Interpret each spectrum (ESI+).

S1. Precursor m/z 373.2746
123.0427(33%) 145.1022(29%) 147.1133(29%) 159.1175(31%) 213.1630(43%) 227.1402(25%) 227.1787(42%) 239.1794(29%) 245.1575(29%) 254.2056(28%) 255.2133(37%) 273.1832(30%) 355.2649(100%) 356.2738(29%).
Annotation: Ion formula C24H37O3+; adduct and structure open. Class: Steroids and steroid derivatives. Confidence 0.98. Elutes at 551 s.
Annotated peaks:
  123.0427 C7H7O2+
  145.1022 C11H13+
  159.1175 C12H15+
  213.1630 C16H21+
  227.1787 C17H23+
  239.1794 C18H23+
  255.2133 C19H27+
  273.1832 C18H25O2+
  355.2649 C24H35O2+

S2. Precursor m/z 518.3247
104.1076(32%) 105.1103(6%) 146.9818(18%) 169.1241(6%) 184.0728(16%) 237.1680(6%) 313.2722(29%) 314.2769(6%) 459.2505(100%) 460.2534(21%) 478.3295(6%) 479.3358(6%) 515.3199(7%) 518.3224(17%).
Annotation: Lipid LPC 16:0 (C24H50NO7P, [M+Na]+); chains and positions are not fixed. Confidence 0.91. Elutes at 549 s.
Annotated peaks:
  104.1076 C5H14NO+
  146.9818 C2H5NaO4P+
  169.1241 C10H17O2+
  313.2722 C19H37O3+
  459.2505 C21H41NaO7P+
  518.3224 precursor

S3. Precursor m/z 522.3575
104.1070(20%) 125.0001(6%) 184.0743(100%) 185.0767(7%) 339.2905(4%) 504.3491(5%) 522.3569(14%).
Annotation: Ion formula C26H53NO7P+; adduct and structure open. Class: Glycerophospholipids. Confidence 1.00. Elutes at 563 s.
Annotated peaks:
  104.1070 C5H14NO+
  125.0001 C2H6O4P+
  339.2905 C21H39O3+
  504.3491 C26H51NO6P+
  522.3569 precursor

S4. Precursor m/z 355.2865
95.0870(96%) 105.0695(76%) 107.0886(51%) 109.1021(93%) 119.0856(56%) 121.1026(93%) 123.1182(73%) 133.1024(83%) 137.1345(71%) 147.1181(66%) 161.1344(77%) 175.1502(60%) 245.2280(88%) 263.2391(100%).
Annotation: Likely formula C21H38O4 ([M+H]+, ion C21H39O4+). Class: Fatty Acyls. Confidence 0.94. Elutes at 660 s.
Annotated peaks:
  95.0870 C7H11+
  105.0695 C8H9+
  109.1021 C8H13+
  119.0856 C9H11+
  121.1026 C9H13+
  123.1182 C9H15+
  133.1024 C10H13+
  147.1181 C11H15+
  161.1344 C12H17+
  245.2280 C18H29+
  263.2391 C18H31O+

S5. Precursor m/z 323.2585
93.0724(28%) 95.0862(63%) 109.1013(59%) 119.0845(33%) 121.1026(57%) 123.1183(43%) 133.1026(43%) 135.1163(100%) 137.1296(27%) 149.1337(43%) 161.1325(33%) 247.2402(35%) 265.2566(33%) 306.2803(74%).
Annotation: Ion formula C20H35O3+; adduct and structure open. Confidence 0.98. Elutes at 617 s.
Annotated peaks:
  95.0862 C7H11+
  109.1013 C8H13+
  119.0845 C9H11+
  121.1026 C9H13+
  123.1183 C9H15+
  133.1026 C10H13+
  135.1163 C10H15+
  149.1337 C11H17+
  161.1325 C12H17+
  247.2402 C18H31+

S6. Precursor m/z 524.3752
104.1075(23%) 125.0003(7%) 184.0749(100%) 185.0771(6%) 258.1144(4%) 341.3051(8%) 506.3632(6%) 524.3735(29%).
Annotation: Ion formula C26H55NO7P+; adduct and structure open. Class: Glycerophospholipids. Confidence 1.00. Elutes at 608 s.
Annotated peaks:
  104.1075 C5H14NO+
  125.0003 C2H6O4P+
  341.3051 C21H41O3+
  506.3632 C26H53NO6P+
  524.3735 precursor

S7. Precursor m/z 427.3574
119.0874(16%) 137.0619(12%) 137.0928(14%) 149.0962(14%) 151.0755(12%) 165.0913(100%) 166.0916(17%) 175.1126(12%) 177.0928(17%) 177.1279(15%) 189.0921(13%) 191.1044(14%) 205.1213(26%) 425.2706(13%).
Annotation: Ion formula C29H47O2+; adduct and structure open. Confidence 0.91. Elutes at 725 s.
Structure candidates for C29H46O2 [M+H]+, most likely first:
  CC(C)=CCCC(C)=CCCC(C)CCCC1(C)CCc2c(C)c(O)c(C)c(C)c2O1 (8%)
  CC(C)=CCCC(C)CCCC(C)=CCCC1(C)CCc2c(C)c(O)c(C)c(C)c2O1 (in silico) (4%)
  other (88%)
Annotated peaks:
  149.0962 C10H13O+
  151.0755 C9H11O2+
  165.0913 C10H13O2+
  175.1126 C12H15O+
  177.0928 C11H13O2+
  177.1279 C12H17O+
  189.0921 C12H13O2+
  191.1044 C12H15O2+
  205.1213 C13H17O2+

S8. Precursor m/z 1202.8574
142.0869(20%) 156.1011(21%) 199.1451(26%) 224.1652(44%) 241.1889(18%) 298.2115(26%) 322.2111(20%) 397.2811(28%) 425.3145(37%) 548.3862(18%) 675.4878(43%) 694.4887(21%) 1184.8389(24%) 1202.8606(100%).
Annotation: Likely formula C62H111N11O12 ([M+H]+, ion C62H112N11O12+). Class: Peptidomimetics. Confidence 1.00. Elutes at 549 s.
Structure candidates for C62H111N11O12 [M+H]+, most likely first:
  Isocyclosporin A, CC=CCC(C)C1OC(=O)C(C(C)C)N(C)C(=O)C(CC(C)C)N(C)C(=O)C(CC(C)C)N(C)C(=O)C(C)NC(=O)C(C)NC(=O)C(CC(C)C)N(C)C(=O)C(C(C)C)NC(=O)C(CC(C)C)N(C)C(=O)CN(C)C(=O)C(CC)NC(=O)C1NC (13%)
  other (87%)
Annotated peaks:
  142.0869 C7H12NO2+
  156.1011 C8H14NO2+
  199.1451 C10H19N2O2+
  224.1652 C13H22NO2+
  1184.8389 C62H110N11O11+
  1202.8606 precursor

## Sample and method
The study covers: Homo sapiens, Rattus norvegicus
MS platform: maXis
Preparation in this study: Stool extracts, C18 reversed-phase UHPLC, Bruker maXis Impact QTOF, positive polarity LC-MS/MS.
Material: stool
Method: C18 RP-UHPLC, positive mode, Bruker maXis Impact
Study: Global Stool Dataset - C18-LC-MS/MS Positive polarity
Keywords: Stool
